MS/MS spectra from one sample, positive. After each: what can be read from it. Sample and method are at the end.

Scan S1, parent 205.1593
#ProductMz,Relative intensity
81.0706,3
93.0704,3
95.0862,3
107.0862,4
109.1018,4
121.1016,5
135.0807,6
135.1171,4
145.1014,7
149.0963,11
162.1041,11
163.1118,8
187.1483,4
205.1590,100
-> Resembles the [M+H]+ spectrum of Nootkatone (C=C(C)C1CCC2=CC(=O)CC(C)C2(C)C1, m/z 219.1743); the precursor differs by -CH2. (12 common, 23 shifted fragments) Likely C14H20O, observed as [M+H]+. Probably one CH2 fewer (demethylated form or lower homolog); the site is not known. The formula is firmer than the structure. RT 5.7 min.
Peak assignments: 205.1590 = C14H21O+ (precursor); 187.1483 = C14H19+; 163.1118 = C11H15O+; 162.1041 = C11H14O+•; 149.0963 = C10H13O+; 145.1014 = C11H13+; 135.1171 = C10H15+; 135.0807 = C9H11O+; 121.1016 = C9H13+; 109.1018 = C8H13+; 107.0862 = C8H11+; 95.0862 = C7H11+; 93.0704 = C7H9+; 81.0706 = C6H9+

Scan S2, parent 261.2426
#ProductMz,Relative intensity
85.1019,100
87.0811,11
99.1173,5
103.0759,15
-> The ion is C15H33O3+. Estimated probability 0.94. RT 6.7 min.
Peak assignments: 103.0759 = C5H11O2+; 99.1173 = C7H15+; 87.0811 = C5H11O+; 85.1019 = C6H13+

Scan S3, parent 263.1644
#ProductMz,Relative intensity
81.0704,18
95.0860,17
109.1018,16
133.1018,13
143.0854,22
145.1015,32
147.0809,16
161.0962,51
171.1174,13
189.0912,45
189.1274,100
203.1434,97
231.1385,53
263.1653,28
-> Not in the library, but it fragments like parthenolide (C=C1C(=O)OC2C1CCC(C)=CCCC1(C)OC21) offset by +14.0157 = +CH2. 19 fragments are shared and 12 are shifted. Likely C16H22O3, observed as [M+H]+. Treat the relationship as a lead only. RT 5.8 min.
Peak assignments: 263.1653 = C16H23O3+ (precursor); 231.1385 = C15H19O2+; 203.1434 = C14H19O+; 189.1274 = C13H17O+; 189.0912 = C12H13O2+; 171.1174 = C13H15+; 161.0962 = C11H13O+; 147.0809 = C10H11O+; 145.1015 = C11H13+; 143.0854 = C11H11+; 133.1018 = C10H13+; 109.1018 = C8H13+; 95.0860 = C7H11+; 81.0704 = C6H9+

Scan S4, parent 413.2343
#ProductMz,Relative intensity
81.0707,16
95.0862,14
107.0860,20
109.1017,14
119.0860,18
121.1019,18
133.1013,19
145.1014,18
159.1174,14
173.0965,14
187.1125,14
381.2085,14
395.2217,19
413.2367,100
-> The ion is C25H33O5+. Estimated probability 1.00. RT 5.5 min.
Peak assignments: 413.2367 = C25H33O5+ (precursor); 395.2217 = C25H31O4+; 381.2085 = C24H29O4+; 187.1125 = C13H15O+; 173.0965 = C12H13O+; 159.1174 = C12H15+; 145.1014 = C11H13+; 133.1013 = C10H13+; 121.1019 = C9H13+; 119.0860 = C9H11+; 109.1017 = C8H13+; 107.0860 = C8H11+; 95.0862 = C7H11+; 81.0707 = C6H9+

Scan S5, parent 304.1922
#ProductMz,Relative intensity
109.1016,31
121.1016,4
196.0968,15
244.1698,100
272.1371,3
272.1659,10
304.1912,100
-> The ion is C18H26NO3+. Estimated probability 0.99. RT 5.8 min.
Peak assignments: 304.1912 = C18H26NO3+ (precursor); 272.1659 = C17H22NO2+; 244.1698 = C16H22NO+; 196.0968 = C10H14NO3+; 109.1016 = C8H13+

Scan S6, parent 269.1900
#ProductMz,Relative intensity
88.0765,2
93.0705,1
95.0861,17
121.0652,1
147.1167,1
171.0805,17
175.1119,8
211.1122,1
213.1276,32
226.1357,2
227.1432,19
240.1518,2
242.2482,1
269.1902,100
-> The ion is C19H25O+. Estimated probability 1.00. RT 7.2 min.
Peak assignments: 269.1902 = C19H25O+ (precursor); 227.1432 = C16H19O+; 213.1276 = C15H17O+; 175.1119 = C12H15O+; 171.0805 = C12H11O+; 121.0652 = C8H9O+; 95.0861 = C7H11+; 93.0705 = C7H9+

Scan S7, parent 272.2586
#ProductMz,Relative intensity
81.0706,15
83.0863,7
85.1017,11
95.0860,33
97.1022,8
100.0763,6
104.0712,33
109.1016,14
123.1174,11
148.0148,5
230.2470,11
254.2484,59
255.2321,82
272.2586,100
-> Formula C16H33NO2, ion [M+H]+. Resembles Myristoyl Ethanolamide (CCCCCCCCCCCCCC(=O)NCCO) but not peak for peak; possibly an isomer. Chain, branch and double-bond positions are not determined. Class: Organic nitrogen compounds > Organonitrogen compounds. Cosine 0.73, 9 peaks. RT 6.3 min.
Peak assignments: 272.2586 = C16H34NO2+ (precursor); 255.2321 = C16H31O2+; 254.2484 = C16H32NO+; 123.1174 = C9H15+; 109.1016 = C8H13+; 97.1022 = C7H13+; 95.0860 = C7H11+; 85.1017 = C6H13+; 83.0863 = C6H11+; 81.0706 = C6H9+

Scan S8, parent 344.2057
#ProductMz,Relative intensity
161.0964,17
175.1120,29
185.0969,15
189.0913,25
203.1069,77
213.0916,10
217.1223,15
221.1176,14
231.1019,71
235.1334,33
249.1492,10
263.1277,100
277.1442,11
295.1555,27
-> C17H30NO6+; most likely C17H26O6 as [M+NH4]+. No structure assigned. Estimated probability 0.95. RT 5.3 min.
Peak assignments: 295.1555 = C16H23O5+; 277.1442 = C16H21O4+; 263.1277 = C15H19O4+; 249.1492 = C15H21O3+; 235.1334 = C14H19O3+; 231.1019 = C14H15O3+; 217.1223 = C14H17O2+; 213.0916 = C14H13O2+; 189.0913 = C12H13O2+; 185.0969 = C13H13O+; 175.1120 = C12H15O+; 161.0964 = C11H13O+

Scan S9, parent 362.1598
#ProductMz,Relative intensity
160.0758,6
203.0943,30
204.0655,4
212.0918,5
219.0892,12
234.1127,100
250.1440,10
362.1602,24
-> C19H24NO6+; most likely C19H23NO6 as [M+H]+. No structure assigned. Estimated probability 0.86. RT 5.9 min.
Peak assignments: 362.1602 = C19H24NO6+ (precursor); 250.1440 = C14H20NO3+; 234.1127 = C13H16NO3+; 219.0892 = C12H13NO3+•; 212.0918 = C10H14NO4+; 203.0943 = C12H13NO2+•; 160.0758 = C10H10NO+

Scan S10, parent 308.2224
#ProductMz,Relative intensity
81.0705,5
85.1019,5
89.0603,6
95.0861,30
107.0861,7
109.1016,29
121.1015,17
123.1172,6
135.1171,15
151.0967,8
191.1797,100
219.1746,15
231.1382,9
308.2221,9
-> The ion is C18H30NO3+. Estimated probability 0.99. RT 5.8 min.
Peak assignments: 308.2221 = C18H30NO3+ (precursor); 231.1382 = C15H19O2+; 219.1746 = C15H23O+; 191.1797 = C14H23+; 135.1171 = C10H15+; 123.1172 = C9H15+; 121.1015 = C9H13+; 109.1016 = C8H13+; 107.0861 = C8H11+; 95.0861 = C7H11+; 85.1019 = C6H13+; 81.0705 = C6H9+

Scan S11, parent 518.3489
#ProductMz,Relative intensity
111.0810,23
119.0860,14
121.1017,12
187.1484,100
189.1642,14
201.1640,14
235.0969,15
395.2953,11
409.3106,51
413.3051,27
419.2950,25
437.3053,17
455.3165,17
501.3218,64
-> C30H48NO6+; most likely C30H44O6 as [M+NH4]+. No structure assigned. Estimated probability 0.99. RT 6.1 min.
Peak assignments: 501.3218 = C30H45O6+; 455.3165 = C29H43O4+; 437.3053 = C29H41O3+; 419.2950 = C29H39O2+; 413.3051 = C27H41O3+; 409.3106 = C28H41O2+; 395.2953 = C27H39O2+; 235.0969 = C13H15O4+; 201.1640 = C15H21+; 189.1642 = C14H21+; 187.1484 = C14H19+; 121.1017 = C9H13+; 119.0860 = C9H11+; 111.0810 = C7H11O+

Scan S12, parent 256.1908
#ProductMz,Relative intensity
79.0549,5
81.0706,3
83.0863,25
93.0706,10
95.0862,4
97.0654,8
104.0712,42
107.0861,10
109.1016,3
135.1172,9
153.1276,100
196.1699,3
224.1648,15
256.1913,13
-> C14H26NO3+; most likely C14H25NO3 as [M+H]+. No structure assigned. Class: Carboxylic acids and derivatives. Estimated probability 0.92. RT 5.6 min.
Possible structures for C14H25NO3 [M+H]+ (probability): 15% CCCCCCCC=CC(=O)NC(C)C(=O)OC (in silico); 85% not listed
Peak assignments: 256.1913 = C14H26NO3+ (precursor); 224.1648 = C13H22NO2+; 153.1276 = C10H17O+; 135.1172 = C10H15+; 107.0861 = C8H11+; 104.0712 = C4H10NO2+; 97.0654 = C6H9O+; 93.0706 = C7H9+; 83.0863 = C6H11+; 79.0549 = C6H7+

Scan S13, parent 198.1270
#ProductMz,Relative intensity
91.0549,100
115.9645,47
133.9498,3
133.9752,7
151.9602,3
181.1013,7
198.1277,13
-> The ion is C14H16N+. Class: Benzene and substituted derivatives. Estimated probability 1.00. RT 14.1 min.
Peak assignments: 198.1277 = C14H16N+ (precursor); 181.1013 = C14H13+; 91.0549 = C7H7+

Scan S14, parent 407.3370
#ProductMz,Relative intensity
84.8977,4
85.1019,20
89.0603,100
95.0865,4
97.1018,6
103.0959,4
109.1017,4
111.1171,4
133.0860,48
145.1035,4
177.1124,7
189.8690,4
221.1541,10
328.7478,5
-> C22H46O6, [M+H]+: Laureth-5 or an isomer (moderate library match). O(CCO)CCOCCOCCOCCOCCCCCCCCCCCC The spectrum does not place double bonds or branches. (Organooxygen compounds). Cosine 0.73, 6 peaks. RT 7.3 min.
Peak assignments: 111.1171 = C8H15+; 97.1018 = C7H13+; 85.1019 = C6H13+

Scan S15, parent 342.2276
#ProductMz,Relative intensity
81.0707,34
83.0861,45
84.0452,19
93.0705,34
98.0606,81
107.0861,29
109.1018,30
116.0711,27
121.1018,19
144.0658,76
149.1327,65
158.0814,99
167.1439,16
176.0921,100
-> C18H32NO5+; most likely C18H31NO5 as [M+H]+. No structure assigned. Estimated probability 0.84. RT 6.2 min.
Possible structures for C18H31NO5 [M+H]+ (probability): 8% C=CCCCCCCCCC(=O)NC(CCC(=O)OC)C(=O)OC (in silico); 92% not listed
Peak assignments: 176.0921 = C7H14NO4+; 167.1439 = C11H19O+; 158.0814 = C7H12NO3+; 149.1327 = C11H17+; 144.0658 = C6H10NO3+; 121.1018 = C9H13+; 116.0711 = C5H10NO2+; 109.1018 = C8H13+; 107.0861 = C8H11+; 98.0606 = C5H8NO+; 93.0705 = C7H9+; 84.0452 = C4H6NO+; 83.0861 = C6H11+; 81.0707 = C6H9+

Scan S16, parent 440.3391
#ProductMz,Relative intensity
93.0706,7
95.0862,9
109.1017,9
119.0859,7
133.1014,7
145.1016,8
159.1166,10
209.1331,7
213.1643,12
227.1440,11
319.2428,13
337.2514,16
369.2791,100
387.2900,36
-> [M+NH4]+ of C25H42O5: Cholic Acid, Methyl Ester, COC(=O)CCC(C)C1CCC2C3C(O)CC4CC(O)CCC4(C)C3CC(O)C12C, or an isomer much like it. Class: Steroids and steroid derivatives. Estimated probability 0.91. RT 5.5 min.
Possible structures for C25H42O5 [M+NH4]+ (probability): 27% Cholic Acid, Methyl Ester, COC(=O)CCC(C)C1CCC2C3C(O)CC4CC(O)CCC4(C)C3CC(O)C12C; 6% CC(CC(C)C1CCC2C3C(O)CC4CC(O)CCC4(C)C3CC(O)C12C)C(=O)O; 3% COC(=O)CCC(C)C1CC(O)C2C3C(O)CC4CC(O)CCC4(C)C3CCC12C; 64% not listed
Peak assignments: 387.2900 = C25H39O3+; 369.2791 = C25H37O2+; 227.1440 = C16H19O+; 213.1643 = C16H21+; 209.1331 = C16H17+; 159.1166 = C12H15+; 145.1016 = C11H13+; 133.1014 = C10H13+; 119.0859 = C9H11+; 109.1017 = C8H13+; 95.0862 = C7H11+; 93.0706 = C7H9+

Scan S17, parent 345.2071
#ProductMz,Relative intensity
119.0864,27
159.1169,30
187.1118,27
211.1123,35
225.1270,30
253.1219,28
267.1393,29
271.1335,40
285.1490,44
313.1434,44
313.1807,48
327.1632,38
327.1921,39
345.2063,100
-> The ion is C21H29O4+. Estimated probability 1.00. RT 5.2 min.
Peak assignments: 345.2063 = C21H29O4+ (precursor); 313.1807 = C20H25O3+; 285.1490 = C18H21O3+; 271.1335 = C17H19O3+; 267.1393 = C18H19O2+; 225.1270 = C16H17O+; 211.1123 = C15H15O+; 187.1118 = C13H15O+; 159.1169 = C12H15+; 119.0864 = C9H11+

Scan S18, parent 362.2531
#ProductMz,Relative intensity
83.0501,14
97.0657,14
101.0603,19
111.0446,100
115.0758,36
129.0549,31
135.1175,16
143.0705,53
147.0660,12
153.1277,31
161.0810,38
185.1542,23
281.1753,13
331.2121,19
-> C18H36NO6+; most likely C18H32O6 as [M+NH4]+. No structure assigned. Class: Fatty Acyls. Estimated probability 0.99. RT 6.5 min.
Peak assignments: 331.2121 = C17H31O6+; 281.1753 = C16H25O4+; 185.1542 = C11H21O2+; 161.0810 = C7H13O4+; 153.1277 = C10H17O+; 147.0660 = C6H11O4+; 143.0705 = C7H11O3+; 135.1175 = C10H15+; 129.0549 = C6H9O3+; 115.0758 = C6H11O2+; 111.0446 = C6H7O2+; 101.0603 = C5H9O2+; 97.0657 = C6H9O+; 83.0501 = C5H7O+

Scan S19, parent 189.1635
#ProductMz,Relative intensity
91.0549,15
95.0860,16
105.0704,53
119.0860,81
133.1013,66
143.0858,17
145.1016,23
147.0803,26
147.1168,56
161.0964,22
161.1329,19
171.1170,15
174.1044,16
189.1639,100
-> The ion is C14H21+. Estimated probability 1.00. RT 5.2 min.
Peak assignments: 189.1639 = C14H21+ (precursor); 161.1329 = C12H17+; 147.1168 = C11H15+; 145.1016 = C11H13+; 133.1013 = C10H13+; 119.0860 = C9H11+; 105.0704 = C8H9+; 95.0860 = C7H11+; 91.0549 = C7H7+

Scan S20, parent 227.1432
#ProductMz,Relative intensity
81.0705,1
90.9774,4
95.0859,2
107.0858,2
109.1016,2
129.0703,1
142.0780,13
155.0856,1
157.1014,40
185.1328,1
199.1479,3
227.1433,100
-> The ion is C16H19O+. Estimated probability 1.00. RT 5.9 min.
Peak assignments: 227.1433 = C16H19O+ (precursor); 199.1479 = C15H19+; 157.1014 = C12H13+; 142.0780 = C11H10+•; 109.1016 = C8H13+; 95.0859 = C7H11+

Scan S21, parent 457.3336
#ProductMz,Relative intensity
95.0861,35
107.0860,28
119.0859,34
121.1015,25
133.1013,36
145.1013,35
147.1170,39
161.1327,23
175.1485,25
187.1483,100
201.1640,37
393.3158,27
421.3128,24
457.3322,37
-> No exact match. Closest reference: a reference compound, C=C(C)C1CCC2(C(=O)O)CCC3(C)C(CCC4C5(C)CCC(=O)C(C)(C)C5C(O)CC43C)C12 ([M+H]+ 471.3469), shifted by -14.0157 (-CH2). 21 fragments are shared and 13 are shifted. Likely C29H44O4, observed as [M+H]+. Probably one CH2 fewer (demethylated form or lower homolog); the site is not known. Treat the relationship as a lead only. RT 5.5 min.
Peak assignments: 457.3322 = C29H45O4+ (precursor); 421.3128 = C29H41O2+; 393.3158 = C28H41O+; 201.1640 = C15H21+; 187.1483 = C14H19+; 175.1485 = C13H19+; 161.1327 = C12H17+; 147.1170 = C11H15+; 145.1013 = C11H13+; 133.1013 = C10H13+; 121.1015 = C9H13+; 119.0859 = C9H11+; 107.0860 = C8H11+; 95.0861 = C7H11+

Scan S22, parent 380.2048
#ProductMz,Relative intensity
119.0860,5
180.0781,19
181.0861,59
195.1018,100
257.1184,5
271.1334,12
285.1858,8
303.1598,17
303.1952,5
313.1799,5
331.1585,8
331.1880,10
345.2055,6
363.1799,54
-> C20H30NO6+; most likely C20H26O6 as [M+NH4]+. No structure assigned. Estimated probability 0.99. RT 5.3 min.
Possible structures for C20H26O6 [M+NH4]+ (probability): 12% COc1cc(CCc2cc(OC)c(OC)c(OC)c2)cc(OC)c1OC; 88% not listed
Peak assignments: 363.1799 = C20H27O6+; 303.1952 = C19H27O3+; 303.1598 = C18H23O4+; 285.1858 = C19H25O2+; 271.1334 = C17H19O3+; 195.1018 = C11H15O3+; 181.0861 = C10H13O3+; 180.0781 = C10H12O3+•; 119.0860 = C9H11+

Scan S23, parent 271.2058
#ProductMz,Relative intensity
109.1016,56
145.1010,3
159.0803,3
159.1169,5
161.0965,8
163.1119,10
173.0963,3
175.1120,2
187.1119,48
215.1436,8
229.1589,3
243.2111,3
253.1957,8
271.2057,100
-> The ion is C19H27O+. Estimated probability 1.00. RT 7.7 min.
Peak assignments: 271.2057 = C19H27O+ (precursor); 253.1957 = C19H25+; 243.2111 = C18H27+; 229.1589 = C16H21O+; 215.1436 = C15H19O+; 187.1119 = C13H15O+; 175.1120 = C12H15O+; 173.0963 = C12H13O+; 163.1119 = C11H15O+; 161.0965 = C11H13O+; 159.1169 = C12H15+; 159.0803 = C11H11O+; 145.1010 = C11H13+; 109.1016 = C8H13+

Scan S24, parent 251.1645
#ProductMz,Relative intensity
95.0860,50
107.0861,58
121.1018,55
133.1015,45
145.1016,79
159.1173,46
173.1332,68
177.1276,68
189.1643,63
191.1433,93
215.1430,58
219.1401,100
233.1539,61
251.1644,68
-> Level 3: related to the [M+H-H2O]+ ion of Walleminone, C=C1CC(O)C(O)C(C)C(=O)CC2C1CC2(C)C, with +O (+15.9949 Da). 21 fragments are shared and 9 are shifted. That gives C15H23O3+. The scaffold is a hypothesis. RT 5.6 min.
Peak assignments: 251.1644 = C15H23O3+ (precursor); 233.1539 = C15H21O2+; 215.1430 = C15H19O+; 191.1433 = C13H19O+; 189.1643 = C14H21+; 177.1276 = C12H17O+; 173.1332 = C13H17+; 159.1173 = C12H15+; 145.1016 = C11H13+; 133.1015 = C10H13+; 121.1018 = C9H13+; 107.0861 = C8H11+; 95.0860 = C7H11+

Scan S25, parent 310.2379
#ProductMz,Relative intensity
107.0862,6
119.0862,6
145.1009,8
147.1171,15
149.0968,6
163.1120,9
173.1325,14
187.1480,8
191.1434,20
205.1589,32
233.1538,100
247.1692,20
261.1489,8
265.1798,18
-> The ion is C18H32NO3+. Estimated probability 0.99. RT 5.9 min.
Peak assignments: 265.1798 = C16H25O3+; 247.1692 = C16H23O2+; 233.1538 = C15H21O2+; 205.1589 = C14H21O+; 191.1434 = C13H19O+; 163.1120 = C11H15O+; 149.0968 = C10H13O+; 147.1171 = C11H15+; 145.1009 = C11H13+; 119.0862 = C9H11+; 107.0862 = C8H11+

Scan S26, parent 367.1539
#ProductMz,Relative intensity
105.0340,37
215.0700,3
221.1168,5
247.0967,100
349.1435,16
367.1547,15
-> C22H23O5+; most likely C22H22O5 as [M+H]+. No structure assigned. Estimated probability 0.99. RT 7.3 min.
Possible structures for C22H22O5 [M+H]+ (probability): 7% COc1cc2c(c(OC)c1C(=O)CC(=O)c1ccccc1)C=CC(C)(C)O2; 6% COc1cc(C(=O)CC(=O)c2ccccc2)c(OC)c2c1OC(C)(C)C=C2; 87% not listed
Peak assignments: 367.1547 = C22H23O5+ (precursor); 349.1435 = C22H21O4+; 247.0967 = C14H15O4+; 221.1168 = C13H17O3+; 105.0340 = C7H5O+

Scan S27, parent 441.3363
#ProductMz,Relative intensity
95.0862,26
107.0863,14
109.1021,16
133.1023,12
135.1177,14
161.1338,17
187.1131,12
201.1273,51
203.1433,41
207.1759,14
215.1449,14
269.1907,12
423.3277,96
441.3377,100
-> The ion is C29H45O3+. Estimated probability 1.00. RT 5.8 min.
Peak assignments: 441.3377 = C29H45O3+ (precursor); 423.3277 = C29H43O2+; 269.1907 = C19H25O+; 215.1449 = C15H19O+; 207.1759 = C14H23O+; 203.1433 = C14H19O+; 201.1273 = C14H17O+; 187.1131 = C13H15O+; 161.1338 = C12H17+; 135.1177 = C10H15+; 133.1023 = C10H13+; 109.1021 = C8H13+; 107.0863 = C8H11+; 95.0862 = C7H11+

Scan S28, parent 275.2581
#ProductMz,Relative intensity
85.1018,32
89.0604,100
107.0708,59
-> The ion is C16H35O3+. Class: Organooxygen compounds. Estimated probability 1.00. RT 7.4 min.
Peak assignments: 107.0708 = C4H11O3+; 85.1018 = C6H13+

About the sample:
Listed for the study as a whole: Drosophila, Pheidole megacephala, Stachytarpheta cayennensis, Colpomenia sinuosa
MS platform: Q Exactive
Sample: latitude and longitude as deposited: 21.64 N, 158.06 W; material: seawater dissolved organic matter; extract: methanol (100%); method: C18 reverse phase, positive mode, Q Exactive
Project: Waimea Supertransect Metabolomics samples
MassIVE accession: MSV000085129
